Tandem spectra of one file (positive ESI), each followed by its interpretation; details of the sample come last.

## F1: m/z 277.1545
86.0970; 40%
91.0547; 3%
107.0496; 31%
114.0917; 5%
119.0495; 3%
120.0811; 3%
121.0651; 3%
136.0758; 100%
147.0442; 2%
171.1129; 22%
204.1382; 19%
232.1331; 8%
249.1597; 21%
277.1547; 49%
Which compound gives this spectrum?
Level 2: Cyclo(Tyr-Leu) | C15H20N2O3 | [M+H]+ | CC(C)CC1NC(=O)C(Cc2ccc(O)cc2)NC1=O No standard was run, so an isomer is possible. Compound class: Organic acids and derivatives / Carboxylic acids and derivatives. Retention 201 s.
Fragment ions: 86.0970 C5H12N+ | 91.0547 C7H7+ | 107.0496 C7H7O+ | 114.0917 C6H12NO+ | 119.0495 C8H7O+ | 121.0651 C8H9O+ | 136.0758 C8H10NO+ | 147.0442 C9H7O2+ | 171.1129 C8H15N2O2+ | 204.1382 C13H18NO+ (loss of C2H3NO2) | 232.1331 C14H18NO2+ (loss of CH3NO) | 249.1597 C14H21N2O2+ (loss of CO) | 277.1547 C15H21N2O3+ precursor

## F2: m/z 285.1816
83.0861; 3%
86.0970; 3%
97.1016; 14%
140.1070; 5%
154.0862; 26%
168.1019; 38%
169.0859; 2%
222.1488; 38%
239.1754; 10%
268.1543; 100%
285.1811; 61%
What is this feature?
Ion C14H25N2O4+, likely [M+H]+ of C14H24N2O4; structure open. Likely class: Carboxylic acids and derivatives. Confidence 0.76. Retention 178 s.
Fragment ions: 97.1016 C7H13+ | 140.1070 C8H14NO+ | 154.0862 C8H12NO2+ | 168.1019 C9H14NO2+ | 222.1488 C13H20NO2+ (loss of CH5NO2) | 239.1754 C13H23N2O2+ (loss of CH2O2) | 268.1543 C14H22NO4+ (loss of NH3) | 285.1811 C14H25N2O4+ precursor

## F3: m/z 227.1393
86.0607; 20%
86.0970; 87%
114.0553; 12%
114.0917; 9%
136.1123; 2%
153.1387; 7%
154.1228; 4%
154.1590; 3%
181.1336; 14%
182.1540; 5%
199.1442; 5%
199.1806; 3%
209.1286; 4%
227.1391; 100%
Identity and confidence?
Composition C11H19N2O3+; not identified further. Confidence 1.00. Retention 222 s.
Fragment ions: 86.0607 C4H8NO+ | 86.0970 C5H12N+ | 114.0553 C5H8NO2+ | 114.0917 C6H12NO+ | 153.1387 C9H17N2+ (loss of C2H2O3) | 154.1228 C9H16NO+ (loss of C2H3NO2) | 181.1336 C10H17N2O+ (loss of CH2O2) | 199.1442 C10H19N2O2+ (loss of CO) | 209.1286 C11H17N2O2+ (loss of H2O) | 227.1391 C11H19N2O3+ precursor

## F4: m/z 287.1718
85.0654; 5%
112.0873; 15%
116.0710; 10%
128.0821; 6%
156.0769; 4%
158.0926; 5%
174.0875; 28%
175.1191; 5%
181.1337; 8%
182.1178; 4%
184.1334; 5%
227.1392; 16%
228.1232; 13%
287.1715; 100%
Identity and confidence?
Ion C12H23N4O4+, likely [M+H]+ of C12H22N4O4; structure open. Likely class: Carboxylic acids and derivatives. Confidence 0.97. Retention 156 s.
Fragment ions: 85.0654 C5H9O+ | 112.0873 C5H10N3+ | 116.0710 C5H10NO2+ | 128.0821 C5H10N3O+ | 156.0769 C6H10N3O2+ | 158.0926 C6H12N3O2+ | 174.0875 C6H12N3O3+ | 175.1191 C6H15N4O2+ | 181.1337 C10H17N2O+ | 182.1178 C10H16NO2+ | 184.1334 C10H18NO2+ | 227.1392 C11H19N2O3+ (loss of CH4N2O) | 228.1232 C11H18NO4+ (loss of CH5N3) | 287.1715 C12H23N4O4+ precursor

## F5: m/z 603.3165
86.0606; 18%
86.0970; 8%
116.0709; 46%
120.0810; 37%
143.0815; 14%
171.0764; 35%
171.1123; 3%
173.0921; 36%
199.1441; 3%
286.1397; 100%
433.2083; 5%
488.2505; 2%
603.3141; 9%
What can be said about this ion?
Ion C29H43N6O8+, likely [M+H]+ of C29H42N6O8; structure open. Confidence 0.98. Retention 188 s.
Fragment ions: 86.0606 C4H8NO+ | 86.0970 C5H12N+ | 116.0709 C5H10NO2+ | 120.0810 C8H10N+ | 143.0815 C6H11N2O2+ | 171.0764 C7H11N2O3+ | 173.0921 C7H13N2O3+ | 286.1397 C12H20N3O5+ | 433.2083 C21H29N4O6+ | 603.3141 C29H43N6O8+ precursor

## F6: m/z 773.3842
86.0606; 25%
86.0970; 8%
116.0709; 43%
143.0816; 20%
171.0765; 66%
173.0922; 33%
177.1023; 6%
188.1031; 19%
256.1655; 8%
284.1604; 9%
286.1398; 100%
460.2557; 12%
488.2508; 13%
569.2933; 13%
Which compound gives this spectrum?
Ion C36H53N8O11+, likely [M+H]+ of C36H52N8O11; structure open. Likely class: Carboxylic acids and derivatives. Confidence 0.93. Retention 205 s.
Fragment ions: 86.0606 C4H8NO+ | 86.0970 C5H12N+ | 116.0709 C5H10NO2+ | 143.0816 C6H11N2O2+ | 171.0765 C7H11N2O3+ | 173.0922 C7H13N2O3+ | 177.1023 C10H13N2O+ | 188.1031 C7H14N3O3+ | 256.1655 C12H22N3O3+ | 284.1604 C13H22N3O4+ | 286.1398 C12H20N3O5+ | 569.2933 C25H41N6O9+

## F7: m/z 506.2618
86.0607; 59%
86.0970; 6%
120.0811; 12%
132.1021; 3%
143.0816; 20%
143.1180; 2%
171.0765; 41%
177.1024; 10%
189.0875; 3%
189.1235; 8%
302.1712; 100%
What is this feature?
Ion C24H36N5O7+, likely [M+H]+ of C24H35N5O7; structure open. Likely class: Carboxylic acids and derivatives. Confidence 0.99. Retention 204 s.
Fragment ions: 86.0607 C4H8NO+ | 86.0970 C5H12N+ | 120.0811 C8H10N+ | 143.0816 C6H11N2O2+ | 171.0765 C7H11N2O3+ | 177.1024 C10H13N2O+ | 189.1235 C8H17N2O3+ | 302.1712 C13H24N3O5+

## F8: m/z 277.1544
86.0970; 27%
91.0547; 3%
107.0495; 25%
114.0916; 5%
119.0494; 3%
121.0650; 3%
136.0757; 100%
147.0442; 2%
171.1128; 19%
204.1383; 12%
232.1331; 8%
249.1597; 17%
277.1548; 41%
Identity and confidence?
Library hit: Cyclo(Tyr-Leu); C15H20N2O3; [M+H]+; CC(C)CC1NC(=O)C(Cc2ccc(O)cc2)NC1=O. A positional isomer or stereoisomer could give the same spectrum. Retention 186 s.
Fragment ions: 86.0970 C5H12N+ | 91.0547 C7H7+ | 107.0495 C7H7O+ | 114.0916 C6H12NO+ | 119.0494 C8H7O+ | 121.0650 C8H9O+ | 136.0757 C8H10NO+ | 147.0442 C9H7O2+ | 171.1128 C8H15N2O2+ | 204.1383 C13H18NO+ (loss of C2H3NO2) | 232.1331 C14H18NO2+ (loss of CH3NO) | 249.1597 C14H21N2O2+ (loss of CO) | 277.1548 C15H21N2O3+ precursor

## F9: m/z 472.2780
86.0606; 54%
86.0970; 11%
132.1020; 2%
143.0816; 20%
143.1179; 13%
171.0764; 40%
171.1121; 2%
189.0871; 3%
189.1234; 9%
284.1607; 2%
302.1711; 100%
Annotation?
Ion C21H38N5O7+, likely [M+H]+ of C21H37N5O7; structure open. Likely class: Carboxylic acids and derivatives. Confidence 0.97. Retention 181 s.
Fragment ions: 86.0606 C4H8NO+ | 86.0970 C5H12N+ | 143.0816 C6H11N2O2+ | 143.1179 C7H15N2O+ | 171.0764 C7H11N2O3+ | 189.1234 C8H17N2O3+ | 302.1711 C13H24N3O5+

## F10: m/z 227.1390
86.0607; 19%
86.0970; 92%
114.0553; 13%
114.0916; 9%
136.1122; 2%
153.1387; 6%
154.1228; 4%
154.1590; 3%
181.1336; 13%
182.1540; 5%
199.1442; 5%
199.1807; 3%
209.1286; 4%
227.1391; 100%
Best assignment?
Ion C11H19N2O3+, likely [M+H]+ of C11H18N2O3; structure open. Likely class: Carboxylic acids and derivatives. Confidence 0.96. Retention 211 s.
Ranked candidates for C11H18N2O3 [M+H]+: CC(C)CC1NC(=O)C2C(O)CCN2C1=O: 0.27 | cyclo(L-Leu-L-4-Hyp), CC(C)CC1NC(=O)C2CC(O)CN2C1=O: 0.12 | cyclo(2-Hydroxy-Pro-Leu), CC(C)CC1NC(=O)C2(O)CCCN2C1=O: 0.09 | CCC(C)C1NC(=O)C2C(O)CCN2C1=O: 0.06 | CC(C)CC1N=C(O)C2CCC(O)N2C1=O: 0.06 | none of these: 0.40
Fragment ions: 86.0607 C4H8NO+ | 86.0970 C5H12N+ | 114.0553 C5H8NO2+ | 114.0916 C6H12NO+ | 153.1387 C9H17N2+ (loss of C2H2O3) | 154.1228 C9H16NO+ (loss of C2H3NO2) | 181.1336 C10H17N2O+ (loss of CH2O2) | 199.1442 C10H19N2O2+ (loss of CO) | 209.1286 C11H17N2O2+ (loss of H2O) | 227.1391 C11H19N2O3+ precursor

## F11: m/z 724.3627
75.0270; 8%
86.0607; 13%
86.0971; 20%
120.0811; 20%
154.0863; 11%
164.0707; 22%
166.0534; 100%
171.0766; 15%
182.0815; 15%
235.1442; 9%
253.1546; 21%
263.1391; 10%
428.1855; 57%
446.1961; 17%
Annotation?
Level 4: C40H46FN7O5 | [M+H]+. Retention 216 s.
Fragment ions: 86.0607 C4H8NO+ | 86.0971 C5H12N+ | 154.0863 C8H12NO2+ | 164.0707 C9H10NO2+ | 166.0534 C6H5FN5+ | 171.0766 C7H11N2O3+ | 182.0815 C9H12NO3+ | 235.1442 C13H19N2O2+ | 253.1546 C13H21N2O3+ | 263.1391 C14H19N2O3+

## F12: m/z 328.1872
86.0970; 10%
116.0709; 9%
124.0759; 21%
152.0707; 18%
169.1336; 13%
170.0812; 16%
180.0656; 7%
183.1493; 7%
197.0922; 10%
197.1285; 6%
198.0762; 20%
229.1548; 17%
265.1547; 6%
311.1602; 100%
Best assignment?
Composition C15H26N3O5+; not identified further. Likely class: Carboxylic acids and derivatives. Confidence 0.99. Retention 186 s.
Fragment ions: 86.0970 C5H12N+ | 116.0709 C5H10NO2+ | 124.0759 C7H10NO+ | 152.0707 C8H10NO2+ | 169.1336 C9H17N2O+ | 170.0812 C8H12NO3+ | 180.0656 C9H10NO3+ | 183.1493 C10H19N2O+ | 197.0922 C9H13N2O3+ | 197.1285 C10H17N2O2+ | 198.0762 C9H12NO4+ | 229.1548 C11H21N2O3+ (loss of C4H5NO2) | 265.1547 C14H21N2O3+ (loss of CH5NO2) | 311.1602 C15H23N2O5+ (loss of NH3)

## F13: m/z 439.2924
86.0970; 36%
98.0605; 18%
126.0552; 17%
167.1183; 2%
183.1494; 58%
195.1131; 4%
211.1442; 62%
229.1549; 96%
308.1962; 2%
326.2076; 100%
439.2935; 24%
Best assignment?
Ion C22H39N4O5+, likely [M+H]+ of C22H38N4O5; structure open. Likely class: Polypeptides. Confidence 0.97. Retention 200 s.
Ranked candidates for C22H38N4O5 [M+H]+: CC(C)CC(N)C(=O)N1CCCC1C(=O)N1CCCC1C(=O)NC(CC(C)C)C(=O)O: 0.09 | CCC(C)C(N)C(=O)N1CCCC1C(=O)N1CCCC1C(=O)NC(CC(C)C)C(=O)O (in silico): 0.07 | CCC(C)C(NC(=O)C1CCCN1C(=O)C1CCCN1C(=O)C(N)CC(C)C)C(=O)O (in silico): 0.04 | CCC(C)C(N)C(=O)N1CCCC1C(=O)N1CCCC1C(=O)NC(C(=O)O)C(C)CC (in silico): 0.04 | none of these: 0.76
Fragment ions: 86.0970 C5H12N+ | 98.0605 C5H8NO+ | 126.0552 C6H8NO2+ | 183.1494 C10H19N2O+ | 195.1131 C10H15N2O2+ | 211.1442 C11H19N2O2+ | 229.1549 C11H21N2O3+ | 326.2076 C16H28N3O4+ | 439.2935 C22H39N4O5+ precursor

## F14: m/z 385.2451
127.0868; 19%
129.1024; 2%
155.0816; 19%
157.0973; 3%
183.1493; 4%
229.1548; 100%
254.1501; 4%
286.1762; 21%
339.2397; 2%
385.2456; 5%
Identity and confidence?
Ion C18H33N4O5+, likely [M+H]+ of C18H32N4O5; structure open. Likely class: Polypeptides. Confidence 1.00. Retention 156 s.
Ranked candidates for C18H32N4O5 [M+H]+: CCC(C)C(NC(=O)C1CCCN1C(=O)CNC(=O)C(N)C(C)C)C(=O)O (in silico): 0.12 | CC(C)CC(NC(=O)C1CCCN1C(=O)CNC(=O)C(N)C(C)C)C(=O)O (in silico): 0.07 | none of these: 0.81
Fragment ions: 127.0868 C6H11N2O+ | 155.0816 C7H11N2O2+ | 229.1548 C11H21N2O3+ | 286.1762 C13H24N3O4+ (loss of C5H9NO) | 385.2456 C18H33N4O5+ precursor

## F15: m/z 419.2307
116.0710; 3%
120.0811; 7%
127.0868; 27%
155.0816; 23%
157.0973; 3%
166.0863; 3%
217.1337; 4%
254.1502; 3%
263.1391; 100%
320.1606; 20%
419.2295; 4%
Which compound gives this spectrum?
Ion C21H31N4O5+, likely [M+H]+ of C21H30N4O5; structure open. Likely class: Polypeptides. Confidence 1.00. Retention 183 s.
Ranked candidates for C21H30N4O5 [M+H]+: CC(C)C(N)C(=O)NCC(=O)N1CCCC1C(=O)NC(Cc1ccccc1)C(=O)O (in silico): 0.22 | none of these: 0.78
Fragment ions: 120.0811 C8H10N+ | 127.0868 C6H11N2O+ | 155.0816 C7H11N2O2+ | 263.1391 C14H19N2O3+ | 320.1606 C16H22N3O4+ (loss of C5H9NO) | 419.2295 C21H31N4O5+ precursor

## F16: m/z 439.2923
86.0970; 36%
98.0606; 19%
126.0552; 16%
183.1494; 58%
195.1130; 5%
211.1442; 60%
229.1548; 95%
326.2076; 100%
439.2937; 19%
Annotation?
Ion C22H39N4O5+, likely [M+H]+ of C22H38N4O5; structure open. Likely class: Polypeptides. Confidence 0.98. Retention 189 s.
Ranked candidates for C22H38N4O5 [M+H]+: CC(C)CC(N)C(=O)N1CCCC1C(=O)N1CCCC1C(=O)NC(CC(C)C)C(=O)O: 0.09 | CCC(C)C(N)C(=O)N1CCCC1C(=O)N1CCCC1C(=O)NC(CC(C)C)C(=O)O (in silico): 0.07 | CCC(C)C(NC(=O)C1CCCN1C(=O)C1CCCN1C(=O)C(N)CC(C)C)C(=O)O (in silico): 0.04 | CCC(C)C(N)C(=O)N1CCCC1C(=O)N1CCCC1C(=O)NC(C(=O)O)C(C)CC (in silico): 0.04 | none of these: 0.76
Fragment ions: 86.0970 C5H12N+ | 98.0606 C5H8NO+ | 126.0552 C6H8NO2+ | 183.1494 C10H19N2O+ | 195.1130 C10H15N2O2+ | 211.1442 C11H19N2O2+ | 229.1548 C11H21N2O3+ | 326.2076 C16H28N3O4+ | 439.2937 C22H39N4O5+ precursor

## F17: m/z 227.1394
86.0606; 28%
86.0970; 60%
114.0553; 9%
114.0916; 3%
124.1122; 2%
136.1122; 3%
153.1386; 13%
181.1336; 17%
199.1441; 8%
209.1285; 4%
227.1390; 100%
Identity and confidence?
Composition C11H19N2O3+; not identified further. Likely class: Carboxylic acids and derivatives. Confidence 1.00. Retention 165 s.
Fragment ions: 86.0606 C4H8NO+ | 86.0970 C5H12N+ | 114.0553 C5H8NO2+ | 114.0916 C6H12NO+ | 136.1122 C9H14N+ (loss of C2H5NO3) | 153.1386 C9H17N2+ (loss of C2H2O3) | 181.1336 C10H17N2O+ (loss of CH2O2) | 199.1441 C10H19N2O2+ (loss of CO) | 209.1285 C11H17N2O2+ (loss of H2O) | 227.1390 C11H19N2O3+ precursor

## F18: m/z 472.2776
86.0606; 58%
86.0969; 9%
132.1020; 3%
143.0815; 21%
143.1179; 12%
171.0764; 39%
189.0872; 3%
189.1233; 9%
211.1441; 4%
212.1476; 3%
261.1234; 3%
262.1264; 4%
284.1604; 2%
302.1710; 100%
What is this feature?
Ion C21H38N5O7+, likely [M+H]+ of C21H37N5O7; structure open. Likely class: Carboxylic acids and derivatives. Confidence 0.97. Retention 186 s.
Fragment ions: 86.0606 C4H8NO+ | 86.0969 C5H12N+ | 143.0815 C6H11N2O2+ | 143.1179 C7H15N2O+ | 171.0764 C7H11N2O3+ | 189.1233 C8H17N2O3+ | 302.1710 C13H24N3O5+

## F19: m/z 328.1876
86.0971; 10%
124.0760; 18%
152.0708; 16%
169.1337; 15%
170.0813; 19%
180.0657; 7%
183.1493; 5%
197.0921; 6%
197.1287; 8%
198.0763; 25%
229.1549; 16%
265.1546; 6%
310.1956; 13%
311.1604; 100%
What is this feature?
Composition C15H26N3O5+; not identified further. Likely class: Carboxylic acids and derivatives. Confidence 0.99. Retention 209 s.
Fragment ions: 86.0971 C5H12N+ | 124.0760 C7H10NO+ | 152.0708 C8H10NO2+ | 169.1337 C9H17N2O+ | 170.0813 C8H12NO3+ | 180.0657 C9H10NO3+ | 183.1493 C10H19N2O+ | 197.0921 C9H13N2O3+ | 197.1287 C10H17N2O2+ | 198.0763 C9H12NO4+ | 229.1549 C11H21N2O3+ (loss of C4H5NO2) | 265.1546 C14H21N2O3+ (loss of CH5NO2) | 311.1604 C15H23N2O5+ (loss of NH3)

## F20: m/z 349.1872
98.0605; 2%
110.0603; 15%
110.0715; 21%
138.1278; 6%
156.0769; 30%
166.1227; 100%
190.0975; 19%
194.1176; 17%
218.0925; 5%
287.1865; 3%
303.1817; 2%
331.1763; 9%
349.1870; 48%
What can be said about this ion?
Composition C17H25N4O4+; not identified further. Likely class: Carboxylic acids and derivatives. Confidence 0.98. Retention 157 s.
Fragment ions: 110.0603 C6H8NO+ | 110.0715 C5H8N3+ | 138.1278 C9H16N+ | 156.0769 C6H10N3O2+ | 166.1227 C10H16NO+ | 190.0975 C10H12N3O+ | 194.1176 C11H16NO2+ | 218.0925 C11H12N3O2+ | 331.1763 C17H23N4O3+ (loss of H2O) | 349.1870 C17H25N4O4+ precursor

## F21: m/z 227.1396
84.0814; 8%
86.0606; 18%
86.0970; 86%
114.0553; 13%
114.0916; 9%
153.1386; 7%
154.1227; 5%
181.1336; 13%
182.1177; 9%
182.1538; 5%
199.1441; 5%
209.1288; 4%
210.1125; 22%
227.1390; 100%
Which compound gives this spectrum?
Ion C11H19N2O3+, likely [M+H]+ of C11H18N2O3; structure open. Confidence 0.85. Retention 216 s.
Ranked candidates for C11H18N2O3 [M+H]+: cyclo(L-Leu-L-4-Hyp), CC(C)CC1NC(=O)C2CC(O)CN2C1=O: 0.15 | CC(C)CC1NC(=O)C2C(O)CCN2C1=O: 0.11 | CCC(C)C1NC(=O)C2CC(O)CN2C1=O: 0.06 | CCC(C)C1NC(=O)C2C(O)CCN2C1=O: 0.04 | CC(C)CC1N=C(O)C2CCC(O)N2C1=O: 0.03 | none of these: 0.61
Fragment ions: 84.0814 C5H10N+ | 86.0606 C4H8NO+ | 86.0970 C5H12N+ | 114.0553 C5H8NO2+ | 114.0916 C6H12NO+ | 153.1386 C9H17N2+ (loss of C2H2O3) | 154.1227 C9H16NO+ (loss of C2H3NO2) | 181.1336 C10H17N2O+ (loss of CH2O2) | 182.1177 C10H16NO2+ (loss of CH3NO) | 199.1441 C10H19N2O2+ (loss of CO) | 209.1288 C11H17N2O2+ (loss of H2O) | 210.1125 C11H16NO3+ (loss of NH3) | 227.1390 C11H19N2O3+ precursor

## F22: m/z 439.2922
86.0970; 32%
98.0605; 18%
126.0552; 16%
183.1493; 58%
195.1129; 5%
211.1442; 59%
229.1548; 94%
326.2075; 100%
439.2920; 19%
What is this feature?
Ion C22H39N4O5+, likely [M+H]+ of C22H38N4O5; structure open. Likely class: Polypeptides. Confidence 0.98. Retention 184 s.
Ranked candidates for C22H38N4O5 [M+H]+: CC(C)CC(N)C(=O)N1CCCC1C(=O)N1CCCC1C(=O)NC(CC(C)C)C(=O)O: 0.09 | CCC(C)C(N)C(=O)N1CCCC1C(=O)N1CCCC1C(=O)NC(CC(C)C)C(=O)O (in silico): 0.07 | CCC(C)C(NC(=O)C1CCCN1C(=O)C1CCCN1C(=O)C(N)CC(C)C)C(=O)O (in silico): 0.04 | CCC(C)C(N)C(=O)N1CCCC1C(=O)N1CCCC1C(=O)NC(C(=O)O)C(C)CC (in silico): 0.04 | none of these: 0.76
Fragment ions: 86.0970 C5H12N+ | 98.0605 C5H8NO+ | 126.0552 C6H8NO2+ | 183.1493 C10H19N2O+ | 195.1129 C10H15N2O2+ | 211.1442 C11H19N2O2+ | 229.1548 C11H21N2O3+ | 326.2075 C16H28N3O4+ | 439.2920 C22H39N4O5+ precursor

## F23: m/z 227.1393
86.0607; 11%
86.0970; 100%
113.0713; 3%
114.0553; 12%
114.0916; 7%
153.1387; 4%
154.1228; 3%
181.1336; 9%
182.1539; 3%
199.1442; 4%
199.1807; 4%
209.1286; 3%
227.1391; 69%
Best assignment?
Composition C11H19N2O3+; not identified further. Likely class: Carboxylic acids and derivatives. Confidence 1.00. Retention 159 s.
Fragment ions: 86.0607 C4H8NO+ | 86.0970 C5H12N+ | 114.0553 C5H8NO2+ | 114.0916 C6H12NO+ | 181.1336 C10H17N2O+ (loss of CH2O2) | 227.1391 C11H19N2O3+ precursor

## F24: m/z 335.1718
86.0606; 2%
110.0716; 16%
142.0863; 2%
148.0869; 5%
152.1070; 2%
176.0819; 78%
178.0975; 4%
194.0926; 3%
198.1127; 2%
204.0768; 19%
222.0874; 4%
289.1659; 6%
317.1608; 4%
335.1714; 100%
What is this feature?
Composition C16H23N4O4+; not identified further. Confidence 1.00. Retention 156 s.
Fragment ions: 110.0716 C5H8N3+ | 148.0869 C8H10N3+ | 176.0819 C9H10N3O+ | 178.0975 C9H12N3O+ | 194.0926 C9H12N3O2+ | 204.0768 C10H10N3O2+ | 222.0874 C10H12N3O3+ | 289.1659 C15H21N4O2+ (loss of CH2O2) | 317.1608 C16H21N4O3+ (loss of H2O) | 335.1714 C16H23N4O4+ precursor

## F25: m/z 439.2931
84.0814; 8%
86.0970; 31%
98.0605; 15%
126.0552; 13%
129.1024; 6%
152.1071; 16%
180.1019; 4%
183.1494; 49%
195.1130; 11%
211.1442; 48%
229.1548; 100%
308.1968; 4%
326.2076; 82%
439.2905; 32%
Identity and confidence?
Ion C22H39N4O5+, likely [M+H]+ of C22H38N4O5; structure open. Likely class: Polypeptides. Confidence 0.98. Retention 212 s.
Ranked candidates for C22H38N4O5 [M+H]+: CC(C)CC(N)C(=O)N1CCCC1C(=O)N1CCCC1C(=O)NC(CC(C)C)C(=O)O: 0.12 | CCC(C)C(NC(=O)C1CCCN1C(=O)C1CCCN1C(=O)C(N)CC(C)C)C(=O)O (in silico): 0.07 | CCC(C)C(N)C(=O)N1CCCC1C(=O)N1CCCC1C(=O)NC(C(=O)O)C(C)CC (in silico): 0.04 | none of these: 0.77
Fragment ions: 84.0814 C5H10N+ | 86.0970 C5H12N+ | 98.0605 C5H8NO+ | 126.0552 C6H8NO2+ | 129.1024 C6H13N2O+ | 152.1071 C9H14NO+ | 183.1494 C10H19N2O+ | 195.1130 C10H15N2O2+ | 211.1442 C11H19N2O2+ | 229.1548 C11H21N2O3+ | 308.1968 C16H26N3O3+ | 326.2076 C16H28N3O4+ | 439.2905 C22H39N4O5+ precursor

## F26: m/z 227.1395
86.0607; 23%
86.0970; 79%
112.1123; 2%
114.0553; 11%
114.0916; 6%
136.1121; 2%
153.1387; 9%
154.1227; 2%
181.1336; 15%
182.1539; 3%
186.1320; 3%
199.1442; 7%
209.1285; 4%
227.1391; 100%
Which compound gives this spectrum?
Ion C11H19N2O3+, likely [M+H]+ of C11H18N2O3; structure open. Likely class: Carboxylic acids and derivatives. Confidence 0.97. Retention 170 s.
Ranked candidates for C11H18N2O3 [M+H]+: CC(C)CC1NC(=O)C2C(O)CCN2C1=O: 0.27 | cyclo(L-Leu-L-4-Hyp), CC(C)CC1NC(=O)C2CC(O)CN2C1=O: 0.12 | cyclo(2-Hydroxy-Pro-Leu), CC(C)CC1NC(=O)C2(O)CCCN2C1=O: 0.09 | CCC(C)C1NC(=O)C2C(O)CCN2C1=O: 0.06 | CC(C)CC1N=C(O)C2CCC(O)N2C1=O: 0.06 | none of these: 0.40
Fragment ions: 86.0607 C4H8NO+ | 86.0970 C5H12N+ | 114.0553 C5H8NO2+ | 114.0916 C6H12NO+ | 153.1387 C9H17N2+ (loss of C2H2O3) | 181.1336 C10H17N2O+ (loss of CH2O2) | 199.1442 C10H19N2O2+ (loss of CO) | 209.1285 C11H17N2O2+ (loss of H2O) | 227.1391 C11H19N2O3+ precursor

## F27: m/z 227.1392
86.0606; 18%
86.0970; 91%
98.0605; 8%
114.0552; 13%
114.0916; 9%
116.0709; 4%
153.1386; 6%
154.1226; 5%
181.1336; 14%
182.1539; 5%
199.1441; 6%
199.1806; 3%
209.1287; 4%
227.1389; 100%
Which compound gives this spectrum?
Ion C11H19N2O3+, likely [M+H]+ of C11H18N2O3; structure open. Likely class: Carboxylic acids and derivatives. Confidence 0.86. Retention 205 s.
Ranked candidates for C11H18N2O3 [M+H]+: cyclo(L-Leu-L-4-Hyp), CC(C)CC1NC(=O)C2CC(O)CN2C1=O: 0.15 | CC(C)CC1NC(=O)C2C(O)CCN2C1=O: 0.11 | CCC(C)C1NC(=O)C2CC(O)CN2C1=O: 0.06 | CCC(C)C1NC(=O)C2C(O)CCN2C1=O: 0.04 | CC(C)CC1N=C(O)C2CCC(O)N2C1=O: 0.03 | none of these: 0.61
Fragment ions: 86.0606 C4H8NO+ | 86.0970 C5H12N+ | 98.0605 C5H8NO+ | 114.0552 C5H8NO2+ | 114.0916 C6H12NO+ | 153.1386 C9H17N2+ (loss of C2H2O3) | 154.1226 C9H16NO+ (loss of C2H3NO2) | 181.1336 C10H17N2O+ (loss of CH2O2) | 199.1441 C10H19N2O2+ (loss of CO) | 209.1287 C11H17N2O2+ (loss of H2O) | 227.1389 C11H19N2O3+ precursor

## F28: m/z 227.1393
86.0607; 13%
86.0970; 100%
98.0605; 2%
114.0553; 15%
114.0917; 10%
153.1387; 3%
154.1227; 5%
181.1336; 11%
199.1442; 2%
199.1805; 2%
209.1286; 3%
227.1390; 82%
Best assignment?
Ion C11H19N2O3+, likely [M+H]+ of C11H18N2O3; structure open. Likely class: Carboxylic acids and derivatives. Confidence 0.86. Retention 191 s.
Ranked candidates for C11H18N2O3 [M+H]+: cyclo(L-Leu-L-4-Hyp), CC(C)CC1NC(=O)C2CC(O)CN2C1=O: 0.15 | CC(C)CC1NC(=O)C2C(O)CCN2C1=O: 0.11 | CCC(C)C1NC(=O)C2CC(O)CN2C1=O: 0.06 | CCC(C)C1NC(=O)C2C(O)CCN2C1=O: 0.04 | CC(C)CC1N=C(O)C2CCC(O)N2C1=O: 0.03 | none of these: 0.61
Fragment ions: 86.0607 C4H8NO+ | 86.0970 C5H12N+ | 114.0553 C5H8NO2+ | 114.0917 C6H12NO+ | 154.1227 C9H16NO+ (loss of C2H3NO2) | 181.1336 C10H17N2O+ (loss of CH2O2) | 227.1390 C11H19N2O3+ precursor

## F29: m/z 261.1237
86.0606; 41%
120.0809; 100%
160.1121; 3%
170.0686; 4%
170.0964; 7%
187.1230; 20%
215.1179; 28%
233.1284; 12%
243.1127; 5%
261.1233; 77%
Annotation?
[M+H]+ of C14H16N2O3. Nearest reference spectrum cyclo(-L-Phe-D-6-Hyp), O=C1C(Cc2ccccc2)NC(=O)C2(O)CCCN12; the fit is partial, so an isomer is as likely. Compound class: Organic acids and derivatives / Carboxylic acids and derivatives. Retention 176 s.
Fragment ions: 86.0606 C4H8NO+ | 120.0809 C8H10N+ | 160.1121 C11H14N+ | 170.0964 C12H12N+ (loss of C2H5NO3) | 187.1230 C12H15N2+ (loss of C2H2O3) | 215.1179 C13H15N2O+ (loss of CH2O2) | 261.1233 C14H17N2O3+ precursor

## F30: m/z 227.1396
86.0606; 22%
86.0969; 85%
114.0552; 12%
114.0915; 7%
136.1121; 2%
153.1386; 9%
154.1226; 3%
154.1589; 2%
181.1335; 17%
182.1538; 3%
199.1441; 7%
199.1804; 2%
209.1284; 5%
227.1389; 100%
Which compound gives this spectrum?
Ion C11H19N2O3+, likely [M+H]+ of C11H18N2O3; structure open. Likely class: Carboxylic acids and derivatives. Confidence 0.97. Retention 177 s.
Ranked candidates for C11H18N2O3 [M+H]+: CC(C)CC1NC(=O)C2C(O)CCN2C1=O: 0.27 | cyclo(L-Leu-L-4-Hyp), CC(C)CC1NC(=O)C2CC(O)CN2C1=O: 0.12 | cyclo(2-Hydroxy-Pro-Leu), CC(C)CC1NC(=O)C2(O)CCCN2C1=O: 0.09 | CCC(C)C1NC(=O)C2C(O)CCN2C1=O: 0.06 | CC(C)CC1N=C(O)C2CCC(O)N2C1=O: 0.06 | none of these: 0.40
Fragment ions: 86.0606 C4H8NO+ | 86.0969 C5H12N+ | 114.0552 C5H8NO2+ | 114.0915 C6H12NO+ | 153.1386 C9H17N2+ (loss of C2H2O3) | 181.1335 C10H17N2O+ (loss of CH2O2) | 199.1441 C10H19N2O2+ (loss of CO) | 209.1284 C11H17N2O2+ (loss of H2O) | 227.1389 C11H19N2O3+ precursor

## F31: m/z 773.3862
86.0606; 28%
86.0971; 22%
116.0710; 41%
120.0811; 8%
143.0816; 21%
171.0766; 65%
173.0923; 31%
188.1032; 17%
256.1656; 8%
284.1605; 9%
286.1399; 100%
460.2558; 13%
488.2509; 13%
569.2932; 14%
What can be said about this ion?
Ion C36H53N8O11+, likely [M+H]+ of C36H52N8O11; structure open. Likely class: Carboxylic acids and derivatives. Confidence 0.93. Retention 209 s.
Fragment ions: 86.0606 C4H8NO+ | 86.0971 C5H12N+ | 116.0710 C5H10NO2+ | 120.0811 C8H10N+ | 143.0816 C6H11N2O2+ | 171.0766 C7H11N2O3+ | 173.0923 C7H13N2O3+ | 188.1032 C7H14N3O3+ | 256.1656 C12H22N3O3+ | 284.1605 C13H22N3O4+ | 286.1399 C12H20N3O5+ | 569.2932 C25H41N6O9+

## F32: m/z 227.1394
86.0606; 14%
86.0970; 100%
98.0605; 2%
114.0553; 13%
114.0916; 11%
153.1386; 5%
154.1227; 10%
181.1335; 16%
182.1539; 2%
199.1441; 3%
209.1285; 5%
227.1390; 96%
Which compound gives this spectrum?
Ion C11H19N2O3+, likely [M+H]+ of C11H18N2O3; structure open. Likely class: Carboxylic acids and derivatives. Confidence 0.95. Retention 185 s.
Ranked candidates for C11H18N2O3 [M+H]+: CC(C)CC1NC(=O)C2C(O)CCN2C1=O: 0.27 | cyclo(L-Leu-L-4-Hyp), CC(C)CC1NC(=O)C2CC(O)CN2C1=O: 0.12 | cyclo(2-Hydroxy-Pro-Leu), CC(C)CC1NC(=O)C2(O)CCCN2C1=O: 0.09 | CCC(C)C1NC(=O)C2C(O)CCN2C1=O: 0.06 | CC(C)CC1N=C(O)C2CCC(O)N2C1=O: 0.06 | none of these: 0.40
Fragment ions: 86.0606 C4H8NO+ | 86.0970 C5H12N+ | 114.0553 C5H8NO2+ | 114.0916 C6H12NO+ | 153.1386 C9H17N2+ (loss of C2H2O3) | 154.1227 C9H16NO+ (loss of C2H3NO2) | 181.1335 C10H17N2O+ (loss of CH2O2) | 209.1285 C11H17N2O2+ (loss of H2O) | 227.1390 C11H19N2O3+ precursor

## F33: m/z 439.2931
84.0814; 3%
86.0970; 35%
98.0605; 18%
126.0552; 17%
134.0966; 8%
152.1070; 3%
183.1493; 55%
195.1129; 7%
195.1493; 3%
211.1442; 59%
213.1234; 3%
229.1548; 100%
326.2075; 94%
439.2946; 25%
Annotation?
Ion C22H39N4O5+, likely [M+H]+ of C22H38N4O5; structure open. Likely class: Polypeptides. Confidence 0.96. Retention 206 s.
Ranked candidates for C22H38N4O5 [M+H]+: CC(C)CC(N)C(=O)N1CCCC1C(=O)N1CCCC1C(=O)NC(CC(C)C)C(=O)O: 0.09 | CCC(C)C(N)C(=O)N1CCCC1C(=O)N1CCCC1C(=O)NC(CC(C)C)C(=O)O (in silico): 0.07 | CCC(C)C(NC(=O)C1CCCN1C(=O)C1CCCN1C(=O)C(N)CC(C)C)C(=O)O (in silico): 0.04 | CCC(C)C(N)C(=O)N1CCCC1C(=O)N1CCCC1C(=O)NC(C(=O)O)C(C)CC (in silico): 0.04 | none of these: 0.76
Fragment ions: 86.0970 C5H12N+ | 98.0605 C5H8NO+ | 126.0552 C6H8NO2+ | 134.0966 C9H12N+ | 183.1493 C10H19N2O+ | 195.1129 C10H15N2O2+ | 211.1442 C11H19N2O2+ | 229.1548 C11H21N2O3+ | 326.2075 C16H28N3O4+ | 439.2946 C22H39N4O5+ precursor

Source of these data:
Source: Alteromonas
Acquired on: Q Exactive
Sample metadata: medium: iron-free medium; genotype: wild type; extract: PPL SPE, not acidified
Dataset: Altermonas Iron Limiting Media Metabolomic Profling
